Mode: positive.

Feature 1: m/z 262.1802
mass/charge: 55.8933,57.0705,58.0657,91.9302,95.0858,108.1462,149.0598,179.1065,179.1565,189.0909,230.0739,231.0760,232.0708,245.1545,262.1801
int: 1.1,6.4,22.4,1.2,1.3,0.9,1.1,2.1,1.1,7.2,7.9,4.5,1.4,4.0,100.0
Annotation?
Ion formula C16H24NO2+; adduct and structure open. Estimated probability 0.99. Observed at 422 s.
Assigned peaks: 262.1801 C16H24NO2+ precursor | 245.1545 C16H21O2+ | 189.0909 C12H13O2+ | 179.1065 C11H15O2+ | 149.0598 C9H9O2+ | 95.0858 C7H11+ | 58.0657 C3H8N+ | 57.0705 C4H9+

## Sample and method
Source: Homo sapiens
Instrument: Q Exactive
Clinical group: healthy
Method: C18 positive ESI, Q Exactive
Extract: methanol
Material: urine
Dataset: Amerindians UrbanizationGradient
